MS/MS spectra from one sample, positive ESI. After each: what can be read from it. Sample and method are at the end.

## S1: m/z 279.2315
strong (>30%): 81.070 [C6H9+] 95.085 [C7H11+] 121.101 [C9H13+] 67.055 [C5H7+] 279.232 [C18H31O2+ precursor] 69.070 [C5H9+] 83.086 [C6H11+] 135.117 [C10H15+] 93.070 [C7H9+] 107.085 [C8H11+] 109.101 [C8H13+] 233.226 [C17H29+ loss of CH2O2] 79.054 [C6H7+] 261.221 [C18H29O+ loss of H2O]
medium (5-30%): 149.132 [C11H17+] 153.127 [C10H17O+] 57.070 [C4H9+] 167.143 [C11H19O+] 55.055 [C4H7+] 123.117 [C9H15+] 55.018 [C3H3O+] 137.132 [C10H17+] 97.101 [C7H13+] 243.210 [C18H27+ loss of 2 H2O] 71.086 [C5H11+] 97.065 [C6H9O+] 163.148 [C12H19+] 91.054 [C7H7+]
Result: Composition C18H31O2+; not identified further. Likely class: Fatty Acyls. Retention 419 s.

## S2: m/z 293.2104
strong (>30%): 293.210 [C18H29O3+ precursor] 125.060 [C7H9O2+]
medium (5-30%): 275.200 [C18H27O2+ loss of H2O] 149.060 [C9H9O2+] 153.054 [C8H9O3+] 143.070 [C7H11O3+] 81.070 [C6H9+] 150.984 111.044 [C6H7O2+] 95.085 [C7H11+] 247.206 [C17H27O+ loss of CH2O2] 105.034 [C7H5O+] 67.055 [C5H7+] 253.016 93.070 [C7H9+] 149.096 [C10H13O+] 151.112 [C10H15O+] 135.080 [C9H11O+] 95.049 [C6H7O+] 69.070 [C5H9+] 107.085 [C8H11+] 83.086 [C6H11+] 130.979 97.065 [C6H9O+] 212.984 121.101 [C9H13+] 79.054 [C6H7+] 109.101 [C8H13+]
Result: Composition C18H29O3+; not identified further. Retention 381 s.

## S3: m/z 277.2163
strong (>30%): 277.216 [C18H29O2+ precursor] 93.070 [C7H9+] 197.012 81.070 [C6H9+] 107.085 [C8H11+] 67.055 [C5H7+] 79.054 [C6H7+] 69.070 [C5H9+] 95.049 [C6H7O+] 151.112 [C10H15O+]
medium (5-30%): 81.034 [C5H5O+] 95.085 [C7H11+] 105.070 [C8H9+] 133.101 [C10H13+] 121.101 [C9H13+] 147.117 [C11H15+] 109.101 [C8H13+] 91.054 [C7H7+] 135.117 [C10H15+] 119.085 [C9H11+] 161.132 [C12H17+] 215.022 149.132 [C11H17+] 55.055 [C4H7+] 165.127 [C11H17O+] 71.086 [C5H11+] 83.086 [C6H11+] 231.211 [C17H27+ loss of CH2O2]
Result: Composition C18H29O2+; not identified further. Retention 395 s.

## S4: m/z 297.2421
strong (>30%): 169.122 [C10H17O2+] 81.070 [C6H9+] 95.085 [C7H11+] 109.101 [C8H13+] 279.232 [C18H31O2+ loss of H2O] 67.055 [C5H7+] 57.070 [C4H9+]
medium (5-30%): 123.117 [C9H15+] 135.117 [C10H15+] 127.112 [C8H15O+] 183.138 [C11H19O2+] 107.085 [C8H11+] 71.086 [C5H11+] 147.117 [C11H15+] 121.101 [C9H13+] 261.221 [C18H29O+ loss of 2 H2O] 83.086 [C6H11+] 93.070 [C7H9+] 69.070 [C5H9+] 99.080 [C6H11O+] 153.128 [C10H17O+] 97.101 [C7H13+] 79.054 [C6H7+] 243.211 [C18H27+ loss of 3 H2O] 173.132 55.055 [C4H7+] 149.132 [C11H17+] 133.101 [C10H13+]
Result: Composition C18H33O3+; not identified further. Retention 411 s.

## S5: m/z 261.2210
strong (>30%): 261.221 [C18H29O+ precursor] 243.211 [C18H27+ loss of H2O]
medium (5-30%): 81.070 [C6H9+] 95.085 [C7H11+] 135.117 [C10H15+] 121.101 [C9H13+] 67.055 [C5H7+] 93.070 [C7H9+] 109.101 [C8H13+] 107.085 [C8H11+] 149.132 [C11H17+] 161.132 [C12H17+] 147.117 [C11H15+] 79.054 [C6H7+] 145.101 [C11H13+] 159.117 [C12H15+] 163.148 [C12H19+ loss of C6H10O] 69.070 [C5H9+] 233.226 [C17H29+ loss of CO] 173.132 [C13H17+ loss of C5H12O] 131.085 [C10H11+] 133.101 [C10H13+] 119.085 [C9H11+] 163.112 [C11H15O+ loss of C7H14] 105.070 [C8H9+] 137.132 [C10H17+] 175.148 [C13H19+ loss of C5H10O] 187.148 [C14H19+ loss of C4H10O]
Result: Composition C18H29O+; not identified further. Retention 420 s.

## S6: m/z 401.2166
strong (>30%): 187.023 [C7H7O6+] 141.018 [C6H5O4+] 169.013 [C7H5O5+] 159.029 [C6H7O5+]
medium (5-30%): 123.007 215.018 [C8H7O7+] 57.070 [C4H9+] 243.086 [C11H15O6+] 271.081 [C12H15O7+] 225.076 [C11H13O5+]
weak (<5%): 97.028 [C5H5O2+] 113.023
Result: Likely formula C20H32O8 ([M+H]+, ion C20H33O8+). Retention 407 s.

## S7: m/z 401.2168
strong (>30%): 187.024 [C7H7O6+] 141.018 [C6H5O4+] 159.029 [C6H7O5+] 169.013 [C7H5O5+]
medium (5-30%): 123.007 215.019 [C8H7O7+] 57.070 [C4H9+] 243.086 [C11H15O6+]
weak (<5%): 271.081 [C12H15O7+] 225.075 [C11H13O5+] 97.028 [C5H5O2+] 113.023
Result: Likely formula C20H32O8 ([M+H]+, ion C20H33O8+). Likely class: Carboxylic acids and derivatives. Retention 451 s.

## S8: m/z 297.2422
strong (>30%): 279.232 [C18H31O2+ loss of H2O] 95.086 [C7H11+] 57.070 [C4H9+] 109.101 [C8H13+] 183.174 [C12H23O+] 81.070 [C6H9+] 71.086 [C5H11+] 251.237 [C17H31O+ loss of CH2O2] 79.054 [C6H7+] 85.101 [C6H13+] 83.086 [C6H11+] 121.101 [C9H13+] 67.055 [C5H7+]
medium (5-30%): 69.070 [C5H9+] 93.070 [C7H9+] 135.117 [C10H15+] 233.226 [C17H29+ loss of CH2O2 + H2O] 107.085 [C8H11+] 97.065 [C6H9O+] 97.101 [C7H13+] 297.242 [C18H33O3+ precursor] 123.117 [C9H15+] 105.033 [C7H5O+] 55.055 [C4H7+] 243.211 [C18H27+ loss of 3 H2O] 121.065 [C8H9O+] 261.221 [C18H29O+ loss of 2 H2O] 131.086 [C10H11+]
Result: Composition C18H33O3+; not identified further. Retention 445 s.

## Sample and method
Instrument: Q Exactive
Method: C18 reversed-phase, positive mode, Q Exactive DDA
Run type: blank
Project: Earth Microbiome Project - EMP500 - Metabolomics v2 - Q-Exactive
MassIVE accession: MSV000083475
